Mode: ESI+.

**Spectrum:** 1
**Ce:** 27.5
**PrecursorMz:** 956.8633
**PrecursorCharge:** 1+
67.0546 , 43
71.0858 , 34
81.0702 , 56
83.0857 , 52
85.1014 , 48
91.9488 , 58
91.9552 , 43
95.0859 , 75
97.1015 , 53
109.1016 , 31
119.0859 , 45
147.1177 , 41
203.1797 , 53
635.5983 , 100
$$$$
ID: Ion formula C61H114NO6+; adduct and structure open. Likely class: Glycerolipids. Estimated probability 0.98. RT 21.7 min.
Fragment ions: 67.0546 C5H7+; 71.0858 C5H11+; 81.0702 C6H9+; 83.0857 C6H11+; 85.1014 C6H13+; 95.0859 C7H11+; 97.1015 C7H13+; 109.1016 C8H13+; 119.0859 C9H11+; 147.1177 C11H15+; 203.1797 C15H23+; 635.5983 C41H79O4+

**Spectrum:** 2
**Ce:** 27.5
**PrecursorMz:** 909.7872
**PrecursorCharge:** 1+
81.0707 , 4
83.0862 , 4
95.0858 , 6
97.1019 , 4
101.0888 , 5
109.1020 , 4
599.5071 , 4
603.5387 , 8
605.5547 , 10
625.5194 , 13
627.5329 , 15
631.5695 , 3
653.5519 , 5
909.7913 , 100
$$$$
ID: Tentative composition C57H106NaO6+. RT 21.4 min.
Fragment ions: 81.0707 C6H9+; 83.0862 C6H11+; 95.0858 C7H11+; 97.1019 C7H13+; 109.1020 C8H13+; 605.5547 C39H73O4+; 625.5194 C39H70NaO4+; 653.5519 C41H74NaO4+; 909.7913 precursor

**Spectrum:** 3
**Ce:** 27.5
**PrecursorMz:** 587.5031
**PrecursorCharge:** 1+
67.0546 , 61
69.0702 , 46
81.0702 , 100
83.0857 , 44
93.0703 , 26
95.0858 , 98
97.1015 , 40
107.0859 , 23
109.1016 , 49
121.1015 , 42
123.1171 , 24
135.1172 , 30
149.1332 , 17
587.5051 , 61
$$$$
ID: Tentative composition C38H67O4+. RT 20.6 min.
Fragment ions: 67.0546 C5H7+; 69.0702 C5H9+; 81.0702 C6H9+; 83.0857 C6H11+; 93.0703 C7H9+; 95.0858 C7H11+; 97.1015 C7H13+; 107.0859 C8H11+; 109.1016 C8H13+; 121.1015 C9H13+; 123.1171 C9H15+; 135.1172 C10H15+; 149.1332 C11H17+; 587.5051 precursor

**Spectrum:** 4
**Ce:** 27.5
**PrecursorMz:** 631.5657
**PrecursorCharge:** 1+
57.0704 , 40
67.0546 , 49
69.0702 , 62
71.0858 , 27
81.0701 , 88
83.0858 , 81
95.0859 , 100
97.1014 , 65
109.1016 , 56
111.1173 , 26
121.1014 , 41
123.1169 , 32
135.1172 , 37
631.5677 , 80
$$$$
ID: Ion formula C41H75O4+; adduct and structure open. Likely class: Glycerolipids. Estimated probability 0.95. RT 21.4 min.
Fragment ions: 57.0704 C4H9+; 67.0546 C5H7+; 69.0702 C5H9+; 71.0858 C5H11+; 81.0701 C6H9+; 83.0858 C6H11+; 95.0859 C7H11+; 97.1014 C7H13+; 109.1016 C8H13+; 111.1173 C8H15+; 121.1014 C9H13+; 123.1169 C9H15+; 135.1172 C10H15+; 631.5677 precursor

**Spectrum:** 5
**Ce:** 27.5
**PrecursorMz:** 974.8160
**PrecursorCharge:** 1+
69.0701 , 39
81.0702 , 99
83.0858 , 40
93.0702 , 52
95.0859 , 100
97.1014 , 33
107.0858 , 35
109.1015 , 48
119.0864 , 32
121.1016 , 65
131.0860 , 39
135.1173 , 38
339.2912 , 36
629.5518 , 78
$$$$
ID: Tentative composition C63H108NO6+. RT 20.6 min.
Fragment ions: 69.0701 C5H9+; 81.0702 C6H9+; 83.0858 C6H11+; 93.0702 C7H9+; 95.0859 C7H11+; 97.1014 C7H13+; 107.0858 C8H11+; 109.1015 C8H13+; 119.0864 C9H11+; 121.1016 C9H13+; 131.0860 C10H11+; 135.1173 C10H15+; 339.2912 C21H39O3+; 629.5518 C41H73O4+

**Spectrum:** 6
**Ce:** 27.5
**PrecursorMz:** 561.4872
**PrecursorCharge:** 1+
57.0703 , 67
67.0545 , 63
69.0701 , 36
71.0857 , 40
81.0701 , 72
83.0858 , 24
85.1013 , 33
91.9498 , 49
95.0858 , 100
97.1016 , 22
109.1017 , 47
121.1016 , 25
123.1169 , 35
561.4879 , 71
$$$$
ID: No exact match. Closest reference: DG 34:1 ([M+H-H2O]+ 577.5190), shifted by -16.0313 (-CH4). 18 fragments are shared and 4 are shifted. That gives C36H65O4+. The link is tentative. RT 20.6 min.
Fragment ions: 57.0703 C4H9+; 67.0545 C5H7+; 69.0701 C5H9+; 71.0857 C5H11+; 81.0701 C6H9+; 83.0858 C6H11+; 85.1013 C6H13+; 95.0858 C7H11+; 97.1016 C7H13+; 109.1017 C8H13+; 121.1016 C9H13+; 123.1169 C9H15+; 561.4879 precursor

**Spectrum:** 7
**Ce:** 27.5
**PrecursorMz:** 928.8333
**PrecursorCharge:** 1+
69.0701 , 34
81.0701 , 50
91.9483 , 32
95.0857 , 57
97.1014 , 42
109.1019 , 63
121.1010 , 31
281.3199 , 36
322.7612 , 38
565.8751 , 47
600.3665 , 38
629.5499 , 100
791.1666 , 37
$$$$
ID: Tentative composition C59H110NO6+. RT 21.6 min.
Fragment ions: 69.0701 C5H9+; 81.0701 C6H9+; 95.0857 C7H11+; 97.1014 C7H13+; 109.1019 C8H13+; 121.1010 C9H13+; 281.3199 C20H41+; 629.5499 C41H73O4+

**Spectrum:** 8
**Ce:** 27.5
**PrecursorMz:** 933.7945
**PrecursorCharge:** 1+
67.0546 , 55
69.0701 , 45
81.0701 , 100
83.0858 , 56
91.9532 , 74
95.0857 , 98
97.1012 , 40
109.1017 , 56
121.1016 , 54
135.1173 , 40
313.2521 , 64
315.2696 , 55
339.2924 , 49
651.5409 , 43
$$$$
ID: C61H105O6+; most likely C61H104O6 as [M+H]+. No structure assigned. Likely class: Glycerolipids. Estimated probability 0.93. RT 20.6 min.
Fragment ions: 67.0546 C5H7+; 69.0701 C5H9+; 81.0701 C6H9+; 83.0858 C6H11+; 95.0857 C7H11+; 97.1012 C7H13+; 109.1017 C8H13+; 121.1016 C9H13+; 135.1173 C10H15+; 313.2521 C22H33O+; 315.2696 C22H35O+; 339.2924 C21H39O3+; 651.5409 C43H71O4+

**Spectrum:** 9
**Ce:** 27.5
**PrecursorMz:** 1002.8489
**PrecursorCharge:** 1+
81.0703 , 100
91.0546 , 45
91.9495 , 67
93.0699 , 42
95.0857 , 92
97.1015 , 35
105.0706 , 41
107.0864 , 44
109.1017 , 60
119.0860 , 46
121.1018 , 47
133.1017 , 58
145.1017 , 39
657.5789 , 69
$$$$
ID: Ion formula C65H112NO6+; adduct and structure open. Estimated probability 0.92. RT 21.0 min.
Fragment ions: 81.0703 C6H9+; 91.0546 C7H7+; 93.0699 C7H9+; 95.0857 C7H11+; 97.1015 C7H13+; 105.0706 C8H9+; 107.0864 C8H11+; 109.1017 C8H13+; 119.0860 C9H11+; 121.1018 C9H13+; 133.1017 C10H13+; 145.1017 C11H13+; 657.5789 C43H77O4+

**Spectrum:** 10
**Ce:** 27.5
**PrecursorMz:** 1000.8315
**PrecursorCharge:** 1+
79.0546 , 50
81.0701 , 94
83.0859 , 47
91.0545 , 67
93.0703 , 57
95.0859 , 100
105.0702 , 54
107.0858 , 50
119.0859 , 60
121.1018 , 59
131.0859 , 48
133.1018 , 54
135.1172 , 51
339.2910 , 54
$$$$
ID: Tentative composition C65H110NO6+. RT 20.6 min.
Fragment ions: 79.0546 C6H7+; 81.0701 C6H9+; 83.0859 C6H11+; 91.0545 C7H7+; 93.0703 C7H9+; 95.0859 C7H11+; 105.0702 C8H9+; 107.0858 C8H11+; 119.0859 C9H11+; 121.1018 C9H13+; 131.0859 C10H11+; 133.1018 C10H13+; 135.1172 C10H15+; 339.2910 C21H39O3+

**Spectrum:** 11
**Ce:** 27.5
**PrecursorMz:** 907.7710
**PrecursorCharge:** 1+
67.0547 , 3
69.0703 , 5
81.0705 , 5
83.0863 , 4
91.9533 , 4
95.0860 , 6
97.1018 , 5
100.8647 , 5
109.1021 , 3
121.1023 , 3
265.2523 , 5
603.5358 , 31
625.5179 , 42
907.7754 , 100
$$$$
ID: C57H104NaO6+; most likely C57H104O6 as [M+Na]+. No structure assigned. Likely class: Glycerolipids. Estimated probability 0.96. RT 21.0 min.
Fragment ions: 67.0547 C5H7+; 69.0703 C5H9+; 81.0705 C6H9+; 83.0863 C6H11+; 95.0860 C7H11+; 97.1018 C7H13+; 109.1021 C8H13+; 121.1023 C9H13+; 907.7754 precursor

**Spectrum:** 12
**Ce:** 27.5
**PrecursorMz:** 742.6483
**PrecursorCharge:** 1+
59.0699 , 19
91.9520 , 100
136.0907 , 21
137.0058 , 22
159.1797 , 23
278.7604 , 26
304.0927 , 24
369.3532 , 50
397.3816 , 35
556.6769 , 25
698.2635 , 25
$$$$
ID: Level 3: CE 24:6 | C51H80O2 | [M+NH4]+. The chain is known only by its carbons and double bonds. RT 21.4 min.
Fragment ions: 369.3532 C27H45+; 397.3816 C29H49+

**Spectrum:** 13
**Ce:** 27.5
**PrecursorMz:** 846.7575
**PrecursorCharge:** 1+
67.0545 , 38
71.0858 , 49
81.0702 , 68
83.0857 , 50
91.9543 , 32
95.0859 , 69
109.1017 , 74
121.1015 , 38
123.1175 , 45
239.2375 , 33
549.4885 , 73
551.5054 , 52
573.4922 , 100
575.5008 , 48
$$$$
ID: Ion formula C53H100NO6+; adduct and structure open. Likely class: Glycerolipids. Estimated probability 1.00. RT 20.7 min.
Fragment ions: 67.0545 C5H7+; 71.0858 C5H11+; 81.0702 C6H9+; 83.0857 C6H11+; 95.0859 C7H11+; 109.1017 C8H13+; 121.1015 C9H13+; 123.1175 C9H15+; 239.2375 C16H31O+; 549.4885 C35H65O4+; 551.5054 C35H67O4+; 573.4922 C37H65O4+

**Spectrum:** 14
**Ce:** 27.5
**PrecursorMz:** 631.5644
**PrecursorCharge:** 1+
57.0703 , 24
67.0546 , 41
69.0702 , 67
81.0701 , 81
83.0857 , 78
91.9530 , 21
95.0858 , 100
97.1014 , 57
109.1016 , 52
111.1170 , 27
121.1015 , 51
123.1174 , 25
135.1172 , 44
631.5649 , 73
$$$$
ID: Ion formula C41H75O4+; adduct and structure open. Likely class: Glycerolipids. Estimated probability 0.99. RT 21.0 min.
Fragment ions: 57.0703 C4H9+; 67.0546 C5H7+; 69.0702 C5H9+; 81.0701 C6H9+; 83.0857 C6H11+; 95.0858 C7H11+; 97.1014 C7H13+; 109.1016 C8H13+; 111.1170 C8H15+; 121.1015 C9H13+; 123.1174 C9H15+; 135.1172 C10H15+; 631.5649 precursor

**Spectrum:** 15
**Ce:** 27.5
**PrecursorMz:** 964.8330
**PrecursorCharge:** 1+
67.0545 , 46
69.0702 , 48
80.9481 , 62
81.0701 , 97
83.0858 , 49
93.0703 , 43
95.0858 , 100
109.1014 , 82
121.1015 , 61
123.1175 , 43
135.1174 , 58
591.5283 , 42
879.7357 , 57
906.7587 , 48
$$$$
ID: Ion formula C62H110NO6+; adduct and structure open. Estimated probability 0.93. RT 20.9 min.
Fragment ions: 67.0545 C5H7+; 69.0702 C5H9+; 81.0701 C6H9+; 83.0858 C6H11+; 93.0703 C7H9+; 95.0858 C7H11+; 109.1014 C8H13+; 121.1015 C9H13+; 123.1175 C9H15+; 135.1174 C10H15+; 591.5283 C37H69NO4+•; 879.7357 C56H97NO6+•; 906.7587 C58H100NO6+

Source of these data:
Source: Mus musculus
MS platform: Thermo Q Exactive Orbitrap
Study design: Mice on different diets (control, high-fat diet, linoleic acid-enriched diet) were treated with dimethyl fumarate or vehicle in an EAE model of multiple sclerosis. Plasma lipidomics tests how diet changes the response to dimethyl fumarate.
Sample metadata: material: blood plasma; treatment: vehicle; medium: control diet; chromatography: Reversed phase; Thermo Acclaim C30 (150 x 2.1mm,3um); sample source: Plasma
Project: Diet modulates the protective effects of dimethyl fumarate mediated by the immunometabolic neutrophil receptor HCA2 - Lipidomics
